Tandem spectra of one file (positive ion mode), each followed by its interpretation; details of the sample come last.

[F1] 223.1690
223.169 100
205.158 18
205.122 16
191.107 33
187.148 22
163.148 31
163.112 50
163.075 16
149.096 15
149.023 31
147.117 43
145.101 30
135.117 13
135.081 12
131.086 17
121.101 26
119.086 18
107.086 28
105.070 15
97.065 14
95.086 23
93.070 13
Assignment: Composition C14H23O2+; not identified further. Eluted at 8.5 min.

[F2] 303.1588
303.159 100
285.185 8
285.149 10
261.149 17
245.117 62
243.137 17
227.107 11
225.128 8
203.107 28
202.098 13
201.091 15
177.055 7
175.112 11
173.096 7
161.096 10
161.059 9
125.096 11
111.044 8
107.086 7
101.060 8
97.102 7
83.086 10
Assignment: Composition C18H23O4+; not identified further. Eluted at 8.7 min.

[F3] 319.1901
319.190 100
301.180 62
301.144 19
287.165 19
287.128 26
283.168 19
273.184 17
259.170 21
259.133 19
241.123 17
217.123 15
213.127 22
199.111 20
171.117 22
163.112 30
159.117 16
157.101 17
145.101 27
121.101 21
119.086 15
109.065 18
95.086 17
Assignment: Composition C19H27O4+; not identified further. Eluted at 8.4 min.

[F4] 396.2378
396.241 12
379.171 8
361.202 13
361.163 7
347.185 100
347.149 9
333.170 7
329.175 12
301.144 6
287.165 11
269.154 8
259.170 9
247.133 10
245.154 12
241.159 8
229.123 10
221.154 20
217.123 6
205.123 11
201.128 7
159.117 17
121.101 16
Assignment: C21H34NO6+; most likely C21H30O6 as [M+NH4]+. No structure assigned. Eluted at 8.6 min.

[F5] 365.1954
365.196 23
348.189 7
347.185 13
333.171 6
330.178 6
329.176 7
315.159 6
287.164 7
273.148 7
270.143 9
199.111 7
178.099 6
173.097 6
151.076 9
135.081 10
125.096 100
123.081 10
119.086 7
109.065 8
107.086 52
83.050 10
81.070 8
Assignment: C20H29O6+; most likely C20H28O6 as [M+H]+. No structure assigned. Eluted at 8.4 min.

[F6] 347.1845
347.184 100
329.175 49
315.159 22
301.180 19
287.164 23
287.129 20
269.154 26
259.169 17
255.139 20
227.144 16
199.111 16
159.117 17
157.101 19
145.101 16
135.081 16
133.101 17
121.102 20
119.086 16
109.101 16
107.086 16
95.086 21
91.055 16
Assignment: Composition C20H27O5+; not identified further. Eluted at 8.5 min.

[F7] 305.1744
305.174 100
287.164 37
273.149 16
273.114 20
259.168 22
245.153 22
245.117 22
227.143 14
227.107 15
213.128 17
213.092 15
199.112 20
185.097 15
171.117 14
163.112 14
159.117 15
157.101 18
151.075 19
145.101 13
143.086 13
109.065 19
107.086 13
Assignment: Composition C18H25O4+; not identified further. Eluted at 8.3 min.

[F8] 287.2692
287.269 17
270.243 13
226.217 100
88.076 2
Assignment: C16H35N2O2+; most likely C16H34N2O2 as [M+H]+. No structure assigned. Eluted at 8.3 min.
Structure candidates for C16H34N2O2 [M+H]+, most likely first: N-[2-(2-hydroxyethylamino)ethyl]dodecanamide, CCCCCCCCCCCC(=O)NCCNCCO, p=0.46; other, p=0.54

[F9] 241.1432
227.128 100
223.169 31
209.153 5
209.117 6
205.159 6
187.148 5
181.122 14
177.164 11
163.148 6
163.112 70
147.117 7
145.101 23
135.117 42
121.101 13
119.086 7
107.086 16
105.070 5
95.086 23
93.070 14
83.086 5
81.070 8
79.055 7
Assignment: C13H21O4+; most likely C13H20O4 as [M+H]+. No structure assigned. Eluted at 8.6 min.

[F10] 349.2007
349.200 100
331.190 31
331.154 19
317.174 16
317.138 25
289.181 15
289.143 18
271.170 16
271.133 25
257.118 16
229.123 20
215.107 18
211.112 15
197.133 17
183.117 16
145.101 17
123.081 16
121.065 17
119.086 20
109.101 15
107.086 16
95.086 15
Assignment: Composition C20H29O5+; not identified further. Eluted at 8.4 min.

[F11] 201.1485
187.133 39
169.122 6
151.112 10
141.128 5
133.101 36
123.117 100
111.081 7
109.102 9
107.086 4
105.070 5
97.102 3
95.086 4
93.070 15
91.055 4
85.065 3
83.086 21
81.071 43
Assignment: Composition C11H21O3+; not identified further. Eluted at 8.4 min.

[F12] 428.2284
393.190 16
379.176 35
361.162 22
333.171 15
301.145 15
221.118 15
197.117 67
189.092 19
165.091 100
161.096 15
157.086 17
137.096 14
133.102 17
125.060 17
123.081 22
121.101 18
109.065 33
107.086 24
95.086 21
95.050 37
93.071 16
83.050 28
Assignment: C21H34NO8+; most likely C21H30O8 as [M+NH4]+. No structure assigned. Eluted at 8.4 min.

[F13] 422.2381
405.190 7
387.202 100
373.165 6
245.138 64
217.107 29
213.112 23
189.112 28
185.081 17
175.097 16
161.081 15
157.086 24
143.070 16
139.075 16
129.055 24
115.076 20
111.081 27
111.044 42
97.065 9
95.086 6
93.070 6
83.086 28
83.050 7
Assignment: C19H36NO9+; most likely C19H32O9 as [M+NH4]+. No structure assigned. Eluted at 8.6 min.

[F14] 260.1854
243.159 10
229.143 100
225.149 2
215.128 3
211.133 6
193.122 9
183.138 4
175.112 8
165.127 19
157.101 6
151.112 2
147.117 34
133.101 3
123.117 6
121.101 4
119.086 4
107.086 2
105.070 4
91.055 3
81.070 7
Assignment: Composition C13H26NO4+; not identified further. Eluted at 8.8 min.

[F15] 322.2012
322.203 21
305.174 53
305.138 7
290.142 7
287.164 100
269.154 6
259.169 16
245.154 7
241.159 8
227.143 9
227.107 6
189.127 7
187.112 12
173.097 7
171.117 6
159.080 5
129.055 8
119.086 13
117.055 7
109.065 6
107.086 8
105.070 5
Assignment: C18H28NO4+; most likely C18H24O4 as [M+NH4]+. No structure assigned. Eluted at 8.5 min.
Structure candidates for C18H24O4 [M+NH4]+, most likely first: CC1=CC(=O)C(C)(CCC(=O)O)C2C3CC4CC12CC4(C)O3, p=0.14; CC(C=CC1(O)C(C)=C(C2CC2)C(=O)CC1(C)C)=CC(=O)O, p=0.13; C=CCC1=C(C)C(O)(C=CC(C)=CC(=O)O)C(C)(C)CC1=O, p=0.06; CC12CCC34CC3(CC(=O)O)C(=O)CCC4C1(C)CCC2=O, p=0.06; other, p=0.61

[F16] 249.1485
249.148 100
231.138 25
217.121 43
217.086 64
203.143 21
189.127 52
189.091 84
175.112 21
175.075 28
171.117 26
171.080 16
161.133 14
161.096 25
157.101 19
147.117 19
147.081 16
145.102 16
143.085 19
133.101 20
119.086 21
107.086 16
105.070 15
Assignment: Composition C15H21O3+; not identified further. Eluted at 8.5 min.

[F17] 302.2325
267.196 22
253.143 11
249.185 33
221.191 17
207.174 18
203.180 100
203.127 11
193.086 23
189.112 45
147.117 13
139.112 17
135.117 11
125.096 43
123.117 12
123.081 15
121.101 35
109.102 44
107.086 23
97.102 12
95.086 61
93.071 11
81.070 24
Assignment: C16H32NO4+; most likely C16H28O4 as [M+NH4]+. No structure assigned. Eluted at 8.3 min.

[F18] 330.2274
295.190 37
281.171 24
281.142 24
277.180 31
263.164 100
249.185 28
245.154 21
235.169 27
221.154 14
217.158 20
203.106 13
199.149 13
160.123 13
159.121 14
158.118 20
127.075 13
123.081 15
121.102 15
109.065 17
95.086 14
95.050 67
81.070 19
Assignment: Composition C17H32NO5+; not identified further. Eluted at 8.8 min.

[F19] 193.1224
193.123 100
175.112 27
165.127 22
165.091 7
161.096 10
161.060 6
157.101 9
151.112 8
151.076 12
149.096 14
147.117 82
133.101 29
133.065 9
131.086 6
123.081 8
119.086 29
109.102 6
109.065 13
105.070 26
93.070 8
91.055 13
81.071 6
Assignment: Composition C12H17O2+; not identified further. Eluted at 8.4 min.

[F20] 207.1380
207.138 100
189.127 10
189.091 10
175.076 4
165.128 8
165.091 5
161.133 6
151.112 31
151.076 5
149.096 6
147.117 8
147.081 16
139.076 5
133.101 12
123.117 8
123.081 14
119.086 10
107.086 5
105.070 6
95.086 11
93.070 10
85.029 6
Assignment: Composition C13H19O2+; not identified further. Eluted at 8.3 min.

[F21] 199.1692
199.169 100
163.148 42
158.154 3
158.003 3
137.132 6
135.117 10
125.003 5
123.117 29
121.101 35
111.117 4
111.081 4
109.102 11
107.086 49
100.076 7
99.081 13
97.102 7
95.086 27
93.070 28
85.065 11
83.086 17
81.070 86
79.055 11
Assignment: Composition C12H23O2+; not identified further. Eluted at 8.6 min.

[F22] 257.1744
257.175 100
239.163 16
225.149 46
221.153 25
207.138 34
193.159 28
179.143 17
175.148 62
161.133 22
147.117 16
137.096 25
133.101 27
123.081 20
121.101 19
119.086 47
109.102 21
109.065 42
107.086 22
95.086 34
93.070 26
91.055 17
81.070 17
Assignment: Composition C14H25O4+; not identified further. Eluted at 8.6 min.

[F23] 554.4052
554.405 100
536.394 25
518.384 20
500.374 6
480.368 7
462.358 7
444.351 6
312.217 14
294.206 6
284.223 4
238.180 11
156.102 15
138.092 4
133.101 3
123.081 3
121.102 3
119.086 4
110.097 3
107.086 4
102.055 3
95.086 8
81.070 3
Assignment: C31H56NO7+; most likely C31H55NO7 as [M+H]+. No structure assigned. Eluted at 8.4 min.

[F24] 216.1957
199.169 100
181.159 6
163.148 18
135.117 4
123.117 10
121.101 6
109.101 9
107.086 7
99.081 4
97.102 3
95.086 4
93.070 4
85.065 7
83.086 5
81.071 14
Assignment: Composition C12H26NO2+; not identified further. Eluted at 8.8 min.

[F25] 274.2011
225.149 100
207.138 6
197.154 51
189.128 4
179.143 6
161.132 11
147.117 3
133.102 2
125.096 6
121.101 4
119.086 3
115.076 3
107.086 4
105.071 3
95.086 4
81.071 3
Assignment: Composition C14H28NO4+; not identified further. Eluted at 8.4 min.

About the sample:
MS platform: Q Exactive
Preparation in this study: Solid-phase extraction (PPL) of seawater DOM; 2D-LC with first-dimension fractionation, then reversed-phase LC-MS/MS on Q Exactive, acidic and basic conditions.
This injection: method: acidic mobile phase; run type: pooled QC
Project: 2D-DOM I
